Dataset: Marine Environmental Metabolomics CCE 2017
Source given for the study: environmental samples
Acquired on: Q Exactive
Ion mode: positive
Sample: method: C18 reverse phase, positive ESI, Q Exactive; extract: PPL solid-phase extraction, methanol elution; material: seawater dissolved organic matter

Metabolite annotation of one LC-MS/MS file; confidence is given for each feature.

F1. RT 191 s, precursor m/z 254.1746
strong (>30%): 254.1746 [C14H24NO3+ precursor]
medium (5-30%): 87.0441 [C4H7O2+] 140.1069 [C8H14NO+] 154.1228 [C9H16NO+] 208.0961 236.0918 236.1641 [C14H22NO2+]
weak (<5%): 84.0808 [C5H10N+] 93.0698 [C7H9+] 100.0755 [C5H10NO+] 121.0647 [C8H9O+] 162.0909 166.0859 [C9H12NO2+] 180.1016 [C10H14NO2+] 190.0861 194.0812 210.1853 [C13H24NO+] 236.1272
Which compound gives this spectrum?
Ion formula C14H24NO3+; adduct and structure open.

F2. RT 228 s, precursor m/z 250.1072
strong (>30%): 204.1018 [C12H14NO2+] 250.1074 [C13H16NO4+ precursor]
medium (5-30%): 176.1074 [C11H14NO+] 190.0852 222.1122 [C12H16NO3+] 232.0968 [C13H14NO3+] 232.1329
weak (<5%): 84.0444 [C4H6NO+] 162.0917 [C10H12NO+] 164.0705 [C9H10NO2+] 180.1023 [C10H14NO2+] 184.0971 [C9H14NO3+] 188.1069 [C12H14NO+] 194.1176 [C11H16NO2+] 204.1384 206.1177 [C12H16NO2+] 232.1700 237.0868
Best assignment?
Ion formula C13H16NO4+; adduct and structure open.

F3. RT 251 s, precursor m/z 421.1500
strong (>30%): 311.1276 [C19H19O4+] 357.1326 [C20H21O6+] 385.1267 403.1347 421.1507 [C21H25O9+ precursor]
medium (5-30%): 83.0494 [C5H7O+] 173.0960 [C12H13O+] 201.0911 [C13H13O2+] 213.0910 [C14H13O2+] 265.1218 [C18H17O2+] 267.1385 [C18H19O2+] 269.1173 [C17H17O3+] 297.1116 [C18H17O4+] 329.1397 339.1229 [C20H19O5+] 375.1418 385.1714 403.1901
What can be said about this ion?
Ion formula C21H25O9+; adduct and structure open.

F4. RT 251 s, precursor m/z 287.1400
strong (>30%): 198.1277 [C14H16N+] 270.1123 [C16H16NO3+] 287.1385 [C16H19N2O3+ precursor]
medium (5-30%): 183.1040 198.0908 [C13H12NO+] 224.1074 [C15H14NO+] 226.1230 [C15H16NO+] 241.1324 242.1180 [C15H16NO2+] 243.1493 [C15H19N2O+] 252.1021 [C16H14NO2+] 269.1274
weak (<5%): 169.0881 170.0966 186.1279 196.1120 211.0990 226.0870 [C14H12NO2+]
What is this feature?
C16H19N2O3+; most likely C16H18N2O3 as [M+H]+. No structure assigned.

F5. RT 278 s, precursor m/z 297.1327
strong (>30%): 119.0856 [C9H11+] 145.1012 [C11H13+] 173.0961 [C12H13O+] 177.0910 [C11H13O2+] 187.1116 [C13H15O+] 191.1067 [C12H15O2+] 205.1217 [C13H17O2+] 215.1068 [C14H15O2+] 219.1012 [C13H15O3+] 233.1170 [C14H17O3+] 251.1259 261.1115 [C15H17O4+] 279.1227 [C15H19O5+] 297.1324 [C15H21O6+ precursor]
medium (5-30%): 93.0701 [C7H9+] 107.0853 121.1015 [C9H13+] 123.0802
Which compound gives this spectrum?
Level 3: related to the [M+H]+ ion of Artemisitene, C=C1C(=O)OC2OC3(C)CCC4C(C)CCC1C24OO3, with +O (+15.9949 Da). 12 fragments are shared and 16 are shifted. Likely C15H20O6, observed as [M+H]+. The scaffold is a hypothesis.

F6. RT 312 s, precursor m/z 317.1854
strong (>30%): 285.1594 [C17H21N2O2+]
medium (5-30%): 242.1403 253.1357 257.1654 [C16H21N2O+] 270.1359 317.1848 [C18H25N2O3+ precursor]
weak (<5%): 255.1146 271.1336 271.1663 299.1276 299.1643
Annotation?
C18H25N2O3+; most likely C18H24N2O3 as [M+H]+. No structure assigned.
Structure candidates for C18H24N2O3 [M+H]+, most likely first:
- 0.43 Amquinate, CCCc1cc2c(O)c(C(=O)OC)cnc2cc1N(CC)CC
- 0.03 CCC1=C(C)C(=O)NC1=Cc1[nH]c(C)c(C)c1CCC(=O)OC
- 0.54 not listed

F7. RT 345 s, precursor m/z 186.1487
strong (>30%): 95.0856 [C7H11+] 109.1013 [C8H13+] 119.0856 [C9H11+] 137.0962 [C9H13O+] 186.1489 [C10H20NO2+ precursor]
medium (5-30%): 91.0544 [C7H7+] 93.0701 [C7H9+] 101.0596 [C5H9O2+] 112.1119 [C7H14N+] 134.0964 [C9H12N+] 136.1125 [C9H14N+] 154.1227 [C9H16NO+] 163.1150
weak (<5%): 79.0543 81.0702 [C6H9+] 93.0366 109.0647 112.0758
Annotation?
Ion formula C10H20NO2+; adduct and structure open.

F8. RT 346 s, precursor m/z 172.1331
strong (>30%): 109.1012 [C8H13+]
medium (5-30%): 81.0700 [C6H9+] 83.0856 [C6H11+] 95.0856 [C7H11+] 119.0856 [C9H11+] 130.9664 137.0962 [C9H13O+] 148.9771 155.1067 [C9H15O2+]
weak (<5%): 87.0442 [C4H7O2+] 91.0543 111.0803 125.9612 172.1334 [C9H18NO2+ precursor]
Which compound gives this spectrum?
C9H18NO2+; most likely C9H14O2 as [M+NH4]+. No structure assigned.

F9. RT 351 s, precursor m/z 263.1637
strong (>30%): 245.1535 [C16H21O2+] 263.1640 [C16H23O3+ precursor]
medium (5-30%): 119.0854 [C9H11+] 133.1013 [C10H13+] 135.0804 [C9H11O+] 149.0961 [C10H13O+] 157.1012 [C12H13+] 159.1169 [C12H15+] 161.0962 [C11H13O+] 175.1120 [C12H15O+] 177.1273 [C12H17O+] 179.1066 [C11H15O2+] 189.1273 [C13H17O+] 203.1063 [C13H15O2+] 203.1429 [C14H19O+] 217.1228 [C14H17O2+] 221.1536 227.1429 [C16H19O+]
Identity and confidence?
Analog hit: Zerumbone epoxide | CC1=CCCC2(C)OC2CC(C)(C)C=CC1=O | [M+H]+ | delta +27.9949 | +CO. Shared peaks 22, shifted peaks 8. That gives C16H22O3 ([M+H]+). The link is tentative.

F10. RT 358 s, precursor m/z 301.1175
strong (>30%): 241.0974 [C14H13N2O2+] 255.1128 [C15H15N2O2+] 283.1069 [C16H15N2O3+]
medium (5-30%): 173.0959 [C12H13O+] 213.1025 [C13H13N2O+] 227.1186 [C14H15N2O+] 240.0885 255.1367 283.1681 301.1149 [C16H17N2O4+ precursor]
weak (<5%): 107.0857 121.0651 159.1169 210.0914 [C14H12NO+] 212.0937 213.1273
Annotation?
C16H17N2O4+; most likely C16H16N2O4 as [M+H]+. No structure assigned.
Structure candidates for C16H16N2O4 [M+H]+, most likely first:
- 0.05 C=CC1=C(C)C(=CC2=C(C)C(=CCC(=O)O)C(=O)N2)NC1=O (in silico)
- 0.05 C=CC1=C(C)C(=O)NC1=CC1=C(C)C(=CCC(=O)O)C(=O)N1 (in silico)
- 0.90 not listed

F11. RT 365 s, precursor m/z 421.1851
strong (>30%): 357.1692 [C21H25O5+] 403.1748 [C22H27O7+] 421.1860 [C22H29O8+ precursor]
medium (5-30%): 95.0855 [C7H11+] 107.0855 [C8H11+] 119.0856 [C9H11+] 157.1013 [C12H13+] 159.1168 [C12H15+] 171.1171 [C13H15+] 197.1329 [C15H17+] 211.1116 [C15H15O+] 283.1335 [C18H19O3+] 297.1487 [C19H21O3+] 311.1638 [C20H23O3+] 329.1751 [C20H25O4+] 339.1578 375.1830 385.1618
Identity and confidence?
C22H29O8+; most likely C22H28O8 as [M+H]+. No structure assigned.
Structure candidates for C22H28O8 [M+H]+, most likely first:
- 0.10 CC1CC12C(=O)C1=C(C(=O)C2O)C2(C)CCCC(C)(CC(=O)O)C2C(O)C1OC=O
- 0.90 not listed

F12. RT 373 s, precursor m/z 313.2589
strong (>30%): 212.1758 [C11H22N3O+] 313.2593 [C16H33N4O2+ precursor]
medium (5-30%): 152.1435 [C10H18N+] 170.1541 [C10H20NO+] 236.2008 [C15H26NO+] 253.2274 [C15H29N2O+] 254.2113 [C15H28NO2+] 296.2327 [C16H30N3O2+]
weak (<5%): 85.0649 [C5H9O+] 140.1432 [C9H18N+] 153.1280 [C10H17O+] 194.1660 [C11H20N3+] 195.1491 [C11H19N2O+] 198.1593 [C10H20N3O+] 231.1377 253.1232 277.1442 279.2056
Identity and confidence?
C16H33N4O2+; most likely C16H32N4O2 as [M+H]+. No structure assigned.

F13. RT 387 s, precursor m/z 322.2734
strong (>30%): 112.1121 [C7H14N+] 304.2629 [C20H34NO+] 322.2739 [C20H36NO2+ precursor]
medium (5-30%): 166.1591 [C11H20N+] 286.2526 [C20H32N+]
weak (<5%): 81.0700 [C6H9+] 93.0697 [C7H9+] 95.0856 [C7H11+] 105.0699 [C8H9+] 107.0855 [C8H11+] 109.1013 [C8H13+] 119.0855 [C9H11+] 138.1279 [C9H16N+] 150.1278 [C10H16N+] 165.1514 238.2172 [C15H28NO+] 304.1590 304.1915
What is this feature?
Ion formula C20H36NO2+; adduct and structure open.
Structure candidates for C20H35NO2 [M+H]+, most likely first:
- 0.18 CCC(O)C(C)=CCC(C)C=C1CN2CCCCC2C(C)(O)C1
- 0.82 not listed

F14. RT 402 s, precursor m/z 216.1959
strong (>30%): 81.0700 [C6H9+] 83.0856 [C6H11+] 97.1013 [C7H13+] 163.1482 [C12H19+] 181.1587 [C12H21O+]
medium (5-30%): 93.0700 [C7H9+] 95.0856 [C7H11+] 97.0649 [C6H9O+] 100.0758 [C5H10NO+] 107.0856 [C8H11+] 109.1013 [C8H13+] 111.0805 [C7H11O+] 121.1012 [C9H13+] 123.1168 [C9H15+] 125.0961 135.1169 [C10H15+] 198.1853 [C12H24NO+] 216.1966 [C12H26NO2+ precursor]
Best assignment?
Ion formula C12H26NO2+; adduct and structure open.

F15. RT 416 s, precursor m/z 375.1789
strong (>30%): 375.1793 [C21H27O6+ precursor]
medium (5-30%): 283.1700 [C19H23O2+] 311.1640 [C20H23O3+] 329.1756 [C20H25O4+] 357.1704 [C21H25O5+] 357.2077
weak (<5%): 105.0698 [C8H9+] 107.0853 [C8H11+] 119.0860 [C9H11+] 149.0964 [C10H13O+] 157.1016 [C12H13+] 251.1430 [C18H19O+] 255.1391 269.1518 311.1968 315.1594 [C19H23O4+] 339.1595 [C21H23O4+] 339.1968
What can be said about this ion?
Ion formula C21H27O6+; adduct and structure open.

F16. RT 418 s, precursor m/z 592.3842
strong (>30%): 140.1069 [C8H14NO+] 592.3849 [C33H54NO8+ precursor]
medium (5-30%): 532.3625 [C31H50NO6+] 574.3738 [C33H52NO7+]
weak (<5%): 122.0964 [C8H12N+]
Best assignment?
Ion formula C33H54NO8+; adduct and structure open.

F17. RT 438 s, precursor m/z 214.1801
strong (>30%): 214.1801 [C12H24NO2+ precursor]
medium (5-30%): 95.0855 [C7H11+] 109.1013 [C8H13+] 161.1326 [C12H17+] 182.1540 [C11H20NO+]
weak (<5%): 81.0700 [C6H9+] 83.0854 [C6H11+] 85.0650 [C5H9O+] 88.0758 [C4H10NO+] 91.0543 [C7H7+] 93.0699 [C7H9+] 97.0648 [C6H9O+] 114.0913 [C6H12NO+] 119.0858 [C9H11+] 128.1069 [C7H14NO+] 137.0962 [C9H13O+] 149.9406 179.1431 [C12H19O+]
Best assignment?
Ion formula C12H24NO2+; adduct and structure open.

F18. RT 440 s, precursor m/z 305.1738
strong (>30%): 287.1640 [C18H23O3+] 305.1741 [C18H25O4+ precursor]
medium (5-30%): 107.0854 [C8H11+] 109.0648 [C7H9O+] 133.1015 [C10H13+] 145.1013 [C11H13+] 157.1017 [C12H13+] 161.0954 [C11H13O+] 171.1172 [C13H15+] 173.0965 [C12H13O+] 227.1435 [C16H19O+] 241.1594 [C17H21O+] 245.1540 [C16H21O2+] 247.1329 [C15H19O3+] 259.1691 [C17H23O2+] 263.1642 269.1538 [C18H21O2+] 287.1282
Annotation?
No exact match. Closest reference: parthenolide, C=C1C(=O)OC2C1CCC(C)=CCCC1(C)OC21 ([M+H]+ 249.1485), shifted by +56.0262 (+C3H4O). 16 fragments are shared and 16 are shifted. Formula C18H24O4, [M+H]+. The formula is firmer than the structure.

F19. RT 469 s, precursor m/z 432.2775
strong (>30%): 126.0220 [C2H8NO3S+]
medium (5-30%): 81.0701 [C6H9+] 83.0494 83.0857 93.0700 [C7H9+] 95.0856 [C7H11+] 107.0855 [C8H11+] 109.1012 [C8H13+] 121.1011 [C9H13+] 123.1169 [C9H15+] 135.1169 [C10H15+] 137.1326 [C10H17+] 163.1115 [C11H15O+] 166.0536 208.0637 [C7H14NO4S+] 247.2431 289.2530 [C20H33O+] 414.2693
What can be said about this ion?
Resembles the [M+H]+ spectrum of FA 20:3 amide of taurine (m/z 414.2673); the precursor differs by +H2O. 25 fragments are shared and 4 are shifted. That gives C22H42NO5S+. Treat the relationship as a lead only.

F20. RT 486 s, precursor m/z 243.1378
strong (>30%): 243.1378 [C16H19O2+ precursor]
medium (5-30%): 97.0648 [C6H9O+] 146.0729 [C10H10O+•] 147.0805 [C10H11O+] 159.0807 [C11H11O+] 195.0797 [C14H11O+] 197.0963 [C14H13O+] 200.1199 [C14H16O+•]
weak (<5%): 119.0854 [C9H11+] 145.0647 [C10H9O+] 160.0885 [C11H12O+•] 169.1015 [C13H13+] 169.1225 182.1087 [C14H14+•] 197.1322 [C15H17+] 199.1115 [C14H15O+] 210.1042 [C15H14O+•] 225.1277 [C16H17O+]
Identity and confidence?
Ion formula C16H19O2+; adduct and structure open.

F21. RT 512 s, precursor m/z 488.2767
strong (>30%): 184.0735 [C5H15NO4P+]
medium (5-30%): 86.0966 [C5H12N+] 124.9999 [C2H6O4P+]
Best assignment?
Ion formula C24H43NO7P+; adduct and structure open. Class: Glycerophospholipids.

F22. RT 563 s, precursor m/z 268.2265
strong (>30%): 100.1120 [C6H14N+] 268.2268 [C16H30NO2+ precursor]
medium (5-30%): 83.0856 [C6H11+] 95.0855 [C7H11+] 109.1012 [C8H13+] 119.0855 [C9H11+] 137.0961 [C9H13O+] 154.1226 [C9H16NO+] 186.1488 [C10H20NO2+] 236.2008 [C15H26NO+]
weak (<5%): 91.0542 [C7H7+] 93.0698 [C7H9+] 98.0965 [C6H12N+] 134.0965 [C9H12N+] 136.1120
Which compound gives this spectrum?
Ion formula C16H30NO2+; adduct and structure open.

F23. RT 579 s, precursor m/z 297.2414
strong (>30%): 107.0855 [C8H11+] 121.1013 [C9H13+] 135.1168 [C10H15+] 191.1795 [C14H23+] 209.1898 [C14H25O+]
medium (5-30%): 81.0699 [C6H9+] 83.0856 [C6H11+] 93.0700 [C7H9+] 95.0855 [C7H11+] 109.1011 [C8H13+] 111.0803 [C7H11O+] 119.0853 [C9H11+] 125.0961 [C8H13O+] 137.1323 [C10H17+] 141.0909 [C8H13O2+] 149.1325 [C11H17+] 153.1276 [C10H17O+] 297.2414 [C18H33O3+ precursor]
Which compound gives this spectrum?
Ion formula C18H33O3+; adduct and structure open.

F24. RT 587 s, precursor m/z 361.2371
strong (>30%): 251.1638 [C15H23O3+] 361.2376 [C22H33O4+ precursor]
medium (5-30%): 75.0443 [C3H7O2+] 81.0700 [C6H9+] 93.0698 [C7H9+] 133.1015 [C10H13+] 135.0803 [C9H11O+] 159.1171 [C12H15+] 161.0960 [C11H13O+] 181.0857 [C10H13O3+] 195.1015 [C11H15O3+]
weak (<5%): 107.0855 [C8H11+] 119.0855 [C9H11+] 121.1012 [C9H13+] 165.0909 [C10H13O2+] 171.1170 [C13H15+] 175.1120 [C12H15O+] 233.1539 [C15H21O2+]
What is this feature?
Ion formula C22H33O4+; adduct and structure open.

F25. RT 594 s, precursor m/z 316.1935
strong (>30%): 169.1046 [C10H17S+] 215.1102 [C11H19O2S+] 232.1366 [C11H22NO2S+]
medium (5-30%): 127.0576 [C7H11S+] 135.1168 [C10H15+] 157.1046 [C9H17S+] 186.1311 [C10H20NS+] 270.1883 [C15H28NOS+]
weak (<5%): 93.0700 [C7H9+] 95.0854 102.0914 [C5H12NO+] 113.0420 [C6H9S+] 181.1227 187.1149 316.1943 [C16H30NO3S+ precursor]
Identity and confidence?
C16H30NO3S+; most likely C16H29NO3S as [M+H]+. No structure assigned.

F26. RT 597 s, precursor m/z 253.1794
strong (>30%): 141.0546 [C7H9O3+] 197.1172 [C11H17O3+]
medium (5-30%): 97.0284 [C5H5O2+] 123.0442 [C7H7O2+] 179.1067 [C11H15O2+] 253.1776 [C15H25O3+ precursor]
weak (<5%): 95.0854 109.1015 [C8H13+] 119.0855 137.0963
What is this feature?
C15H25O3+; most likely C15H24O3 as [M+H]+. No structure assigned.
Structure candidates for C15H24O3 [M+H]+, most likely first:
- 0.09 5,7-ditert-butyl-8-oxabicyclo[3.2.1]octane-3,6-dione, CC(C)(C)C1C(=O)C2(C(C)(C)C)CC(=O)CC1O2
- 0.04 CC(C)(C)CC(=O)C=CC=CC(=O)OC(C)(C)C (in silico)
- 0.87 not listed

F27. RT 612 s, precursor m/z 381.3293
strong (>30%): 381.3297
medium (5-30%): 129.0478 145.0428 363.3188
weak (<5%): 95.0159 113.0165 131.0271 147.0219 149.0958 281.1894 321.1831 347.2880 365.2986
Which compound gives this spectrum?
No confident match or formula.

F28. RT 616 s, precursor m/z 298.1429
strong (>30%): 111.0805 [C7H11O+] 186.0546 [C11H8NO2+] 204.0657 [C11H10NO3+] 242.1541 [C16H20NO+] 270.1485 [C17H20NO2+] 298.1431 [C18H20NO3+ precursor]
medium (5-30%): 118.0650 [C8H8N+] 132.0811 [C9H10N+] 160.0757 [C10H10NO+] 191.0706 [C11H11O3+]
weak (<5%): 93.0698 [C7H9+] 121.0645 158.0967 [C11H12N+] 228.1024 252.1377 [C17H18NO+] 255.1252 280.1322
Which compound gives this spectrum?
Ion formula probably C18H20NO3+.

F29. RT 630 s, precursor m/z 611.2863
strong (>30%): 611.2856 [C35H39N4O6+ precursor]
medium (5-30%): 421.2394 [C28H29N4+] 451.2135 [C28H27N4O2+] 465.2290 [C29H29N4O2+] 538.2578 [C34H36NO5+] 565.2819 [C34H37N4O4+] 567.2969 [C34H39N4O4+]
weak (<5%): 407.2223 422.2435 466.2345 479.2455 493.2565 494.2677 523.2334 [C31H31N4O4+] 537.2521 [C34H35NO5+•] 550.2575 551.2660 [C33H35N4O4+]
Identity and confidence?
C35H39N4O6+; most likely C35H38N4O6 as [M+H]+. No structure assigned. Class: Tetrapyrroles and derivatives.
Structure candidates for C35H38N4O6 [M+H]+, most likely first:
- 0.06 CCC1=C(C)C2=NC1=CC1=NC(=C(CC(=O)OC)C3=NC(=CC4=NC(=C2)C(CC)=C4C)C(C)C3CCC(=O)O)C(C(=O)O)=C1C (in silico)
- 0.06 CCC1c2cc3[nH]c4c(c3C)C(=O)C(C(=O)O)c4c3nc(cc4[nH]c(cc(n2)C1C)c(C(C)=O)c4C)C(C)C3CCC(=O)OC
- 0.88 not listed

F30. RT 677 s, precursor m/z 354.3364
strong (>30%): 81.0701 [C6H9+] 83.0857 [C6H11+] 95.0856 [C7H11+] 97.1012 [C7H13+] 109.1012 [C8H13+] 111.1168 [C8H15+] 123.1169 [C9H15+] 175.1481 [C13H19+] 301.2884 [C22H37+] 319.2992 [C22H39O+] 336.3255 [C22H42NO+]
medium (5-30%): 93.0700 [C7H9+] 107.0855 [C8H11+] 119.0853 [C9H11+] 121.1011 [C9H13+] 133.1012 [C10H13+] 135.1170 [C10H15+] 147.1170 [C11H15+]
Identity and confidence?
Ion formula C22H44NO2+; adduct and structure open.
